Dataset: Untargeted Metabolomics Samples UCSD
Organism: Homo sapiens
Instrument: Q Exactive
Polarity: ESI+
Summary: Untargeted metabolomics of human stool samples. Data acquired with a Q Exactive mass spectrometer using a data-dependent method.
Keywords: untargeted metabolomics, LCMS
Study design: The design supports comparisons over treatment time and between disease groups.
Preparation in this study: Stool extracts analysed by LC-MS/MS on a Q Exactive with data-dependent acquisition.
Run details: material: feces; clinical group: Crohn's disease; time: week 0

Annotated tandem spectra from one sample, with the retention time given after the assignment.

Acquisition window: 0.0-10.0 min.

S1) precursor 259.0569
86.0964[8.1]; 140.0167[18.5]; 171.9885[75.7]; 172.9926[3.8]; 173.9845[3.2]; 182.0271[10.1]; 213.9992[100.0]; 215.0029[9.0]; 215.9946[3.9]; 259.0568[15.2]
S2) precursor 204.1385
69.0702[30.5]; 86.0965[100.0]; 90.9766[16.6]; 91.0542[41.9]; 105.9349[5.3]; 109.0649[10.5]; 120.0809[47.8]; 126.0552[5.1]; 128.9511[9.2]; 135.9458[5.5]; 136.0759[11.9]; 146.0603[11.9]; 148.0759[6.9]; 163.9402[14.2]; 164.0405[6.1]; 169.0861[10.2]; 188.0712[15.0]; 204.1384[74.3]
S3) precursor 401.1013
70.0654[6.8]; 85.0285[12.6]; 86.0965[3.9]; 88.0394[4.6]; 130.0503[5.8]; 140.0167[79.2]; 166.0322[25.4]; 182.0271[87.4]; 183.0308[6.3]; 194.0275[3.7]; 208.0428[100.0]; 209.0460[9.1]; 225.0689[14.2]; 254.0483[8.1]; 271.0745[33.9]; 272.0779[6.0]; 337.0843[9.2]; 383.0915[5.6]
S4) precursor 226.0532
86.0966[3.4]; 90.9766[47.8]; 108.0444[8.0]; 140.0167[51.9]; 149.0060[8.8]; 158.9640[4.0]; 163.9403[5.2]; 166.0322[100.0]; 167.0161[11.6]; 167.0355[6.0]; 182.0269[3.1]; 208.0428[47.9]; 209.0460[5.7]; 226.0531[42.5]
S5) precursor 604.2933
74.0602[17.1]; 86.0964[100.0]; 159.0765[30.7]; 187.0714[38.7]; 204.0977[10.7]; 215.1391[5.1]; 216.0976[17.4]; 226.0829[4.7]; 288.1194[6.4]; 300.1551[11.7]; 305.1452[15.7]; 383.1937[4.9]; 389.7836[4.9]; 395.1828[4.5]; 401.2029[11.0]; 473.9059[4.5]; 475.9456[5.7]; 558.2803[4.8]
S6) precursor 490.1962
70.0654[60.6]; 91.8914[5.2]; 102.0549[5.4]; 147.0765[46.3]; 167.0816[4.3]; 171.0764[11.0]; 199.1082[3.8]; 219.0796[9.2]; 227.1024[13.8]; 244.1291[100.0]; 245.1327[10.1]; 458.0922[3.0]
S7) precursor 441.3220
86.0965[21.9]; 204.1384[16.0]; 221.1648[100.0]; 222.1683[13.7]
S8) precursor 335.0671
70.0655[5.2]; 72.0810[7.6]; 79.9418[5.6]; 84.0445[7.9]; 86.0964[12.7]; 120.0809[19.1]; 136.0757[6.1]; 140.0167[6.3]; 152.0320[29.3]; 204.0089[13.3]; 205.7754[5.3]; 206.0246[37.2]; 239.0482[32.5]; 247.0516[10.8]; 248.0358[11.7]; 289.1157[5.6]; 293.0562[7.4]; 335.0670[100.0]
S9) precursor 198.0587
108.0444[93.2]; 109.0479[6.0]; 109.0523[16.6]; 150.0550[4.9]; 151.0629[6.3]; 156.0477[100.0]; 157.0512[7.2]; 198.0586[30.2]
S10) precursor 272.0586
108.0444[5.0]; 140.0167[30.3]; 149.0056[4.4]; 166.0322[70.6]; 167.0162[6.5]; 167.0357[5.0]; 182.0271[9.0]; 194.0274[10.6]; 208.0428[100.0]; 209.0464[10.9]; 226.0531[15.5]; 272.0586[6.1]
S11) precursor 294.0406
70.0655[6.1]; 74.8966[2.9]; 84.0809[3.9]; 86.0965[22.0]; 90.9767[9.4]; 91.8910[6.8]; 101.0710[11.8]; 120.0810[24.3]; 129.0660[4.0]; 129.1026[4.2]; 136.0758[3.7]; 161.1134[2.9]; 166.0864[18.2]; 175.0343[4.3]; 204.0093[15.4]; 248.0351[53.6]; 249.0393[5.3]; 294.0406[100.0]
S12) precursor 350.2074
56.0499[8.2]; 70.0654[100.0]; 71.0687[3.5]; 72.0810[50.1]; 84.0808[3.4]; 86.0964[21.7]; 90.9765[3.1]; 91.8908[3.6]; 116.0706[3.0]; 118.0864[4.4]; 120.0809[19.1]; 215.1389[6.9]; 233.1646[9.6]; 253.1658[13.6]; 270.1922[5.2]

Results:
S1 (259.0569): Best ion formula, uncertain: C10H15N2O2S2+. RT 1.46 min.
Peak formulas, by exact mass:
  86.0964 C5H12N+
  140.0167 C6H6NOS+
  171.9885 C6H6NOS2+ (C4H9NO lost)
  182.0271 C8H8NO2S+ (C2H7NS lost)
  213.9992 C8H8NO2S2+ (C2H7N lost)
  259.0568 C10H15N2O2S2+ (precursor)
S2 (204.1385): Ion formula C13H18NO+; adduct and structure open. RT 1.82 min.
Peak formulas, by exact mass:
  69.0702 C5H9+
  86.0965 C5H12N+
  91.0542 C7H7+
  109.0649 C7H9O+ (C6H9N lost)
  120.0809 C8H10N+ (C5H8O lost)
  136.0759 C8H10NO+ (C5H8 lost)
  146.0603 C9H8NO+ (C4H10 lost)
  148.0759 C9H10NO+ (C4H8 lost)
  204.1384 C13H18NO+ (precursor)
S3 (401.1013): Likely formula C16H20N2O8S ([M+H]+, ion C16H21N2O8S+). RT 1.91 min.
Peak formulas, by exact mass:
  70.0654 C4H8N+
  85.0285 C4H5O2+
  88.0394 C3H6NO2+
  130.0503 C5H8NO3+
  140.0167 C6H6NOS+
  166.0322 C8H8NOS+
  182.0271 C8H8NO2S+
  208.0428 C10H10NO2S+
  225.0689 C10H13N2O2S+
  254.0483 C11H12NO4S+
  271.0745 C11H15N2O4S+
  383.0915 C16H19N2O7S+ (H2O lost)
S4 (226.0532): Best ion formula, uncertain: C10H12NO3S+. RT 2.38 min.
Peak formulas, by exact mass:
  108.0444 C6H6NO+
  140.0167 C6H6NOS+ (C4H6O2 lost)
  149.0060 C8H5OS+ (C2H7NO2 lost)
  166.0322 C8H8NOS+ (C2H4O2 lost)
  167.0161 C8H7O2S+ (C2H5NO lost)
  208.0428 C10H10NO2S+ (H2O lost)
  226.0531 C10H12NO3S+ (precursor)
S5 (604.2933): Likely formula C24H41N7O11 ([M+H]+, ion C24H42N7O11+). RT 1.77 min.
Peak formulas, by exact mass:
  74.0602 C3H8NO+
  86.0964 C5H12N+
  159.0765 C6H11N2O3+
  187.0714 C7H11N2O4+
  204.0977 C7H14N3O4+
  215.1391 C10H19N2O3+
  216.0976 C8H14N3O4+
  288.1194 C11H18N3O6+
  300.1551 C13H22N3O5+
  305.1452 C11H21N4O6+
S6 (490.1962): Likely formula C19H31N5O8S ([M+H]+, ion C19H32N5O8S+). RT 1.86 min.
Peak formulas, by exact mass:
  70.0654 C4H8N+
  102.0549 C4H8NO2+
  147.0765 C5H11N2O3+
  167.0816 C8H11N2O2+
  171.0764 C7H11N2O3+
  219.0796 C8H15N2O3S+
  227.1024 C10H15N2O4+
  244.1291 C10H18N3O4+
Ranked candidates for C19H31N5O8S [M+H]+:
  CSCCC(NC(=O)C(N)CC(=O)O)C(=O)N1CCCC1C(=O)NC(CCC(N)=O)C(=O)O (in silico): 16%
  CSCCC(N)C(=O)NC(CC(=O)O)C(=O)N1CCCC1C(=O)NC(CCC(N)=O)C(=O)O (in silico): 3%
  other: 81%
S7 (441.3220): Ion formula C26H41N4O2+; adduct and structure open. RT 1.83 min.
Peak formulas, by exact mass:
  86.0965 C5H12N+
  204.1384 C13H18NO+
  221.1648 C13H21N2O+
S8 (335.0671): Likely formula C13H16N2O5S ([M+Na]+, ion C13H16N2NaO5S+). RT 1.96 min.
Peak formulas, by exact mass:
  70.0655 C4H8N+
  72.0810 C4H10N+
  84.0445 C4H6NO+
  86.0964 C5H12N+
  120.0809 C8H10N+
  136.0757 C8H10NO+
  140.0167 C6H6NOS+
  152.0320 C5H7NNaO3+
  204.0089 C8H7NNaO2S+
  206.0246 C8H9NNaO2S+
  239.0482 C10H11N2O3S+ (C3H5NaO2 lost)
  247.0516 C10H12N2NaO2S+ (C3H4O3 lost)
  248.0358 C10H11NNaO3S+ (C3H5NO2 lost)
  293.0562 C11H14N2NaO4S+ (C2H2O lost)
  335.0670 C13H16N2NaO5S+ (precursor)
Ranked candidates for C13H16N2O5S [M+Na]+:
  Acetaminophen mercapturate, CC(=O)Nc1ccc(O)c(SCC(NC(C)=O)C(=O)O)c1: 48%
  other: 52%
S9 (198.0587): Ion formula C9H12NO2S+; adduct and structure open. RT 2.39 min.
Peak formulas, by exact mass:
  108.0444 C6H6NO+ (C3H6OS lost)
  109.0523 C6H7NO+•
  150.0550 C8H8NO2+ (CH4S lost)
  156.0477 C7H10NOS+ (C2H2O lost)
  198.0586 C9H12NO2S+ (precursor)
S10 (272.0586): Likely formula C11H13NO5S ([M+H]+, ion C11H14NO5S+). RT 1.46 min.
Peak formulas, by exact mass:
  108.0444 C6H6NO+
  140.0167 C6H6NOS+
  149.0056 C8H5OS+
  166.0322 C8H8NOS+
  167.0162 C8H7O2S+
  182.0271 C8H8NO2S+ (C3H6O3 lost)
  194.0274 C9H8NO2S+ (C2H6O3 lost)
  208.0428 C10H10NO2S+ (CH2O2 + H2O lost)
  226.0531 C10H12NO3S+ (CH2O2 lost)
  272.0586 C11H14NO5S+ (precursor)
Ranked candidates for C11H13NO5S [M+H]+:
  CC(=O)Nc1ccc(O)c(SCC(O)C(=O)O)c1 (in silico): 22%
  other: 78%
S11 (294.0406): Likely formula C11H13NO5S ([M+Na]+, ion C11H13NNaO5S+). Another ion of the same compound would help confirm this. RT 1.48 min.
Peak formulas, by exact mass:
  70.0655 C4H8N+
  84.0809 C5H10N+
  120.0810 C8H10N+
  136.0758 C8H10NO+
  166.0864 C9H12NO2+
  204.0093 C8H7NNaO2S+ (C3H6O3 lost)
  248.0351 C10H11NNaO3S+ (CH2O2 lost)
  294.0406 C11H13NNaO5S+ (precursor)
S12 (350.2074): Likely formula C18H27N3O4 ([M+H]+, ion C18H28N3O4+). RT 2.42 min.
Peak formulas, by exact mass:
  56.0499 C3H6N+
  70.0654 C4H8N+
  72.0810 C4H10N+
  86.0964 C5H12N+
  118.0864 C5H12NO2+
  120.0809 C8H10N+
  215.1389 C10H19N2O3+
  233.1646 C14H21N2O+
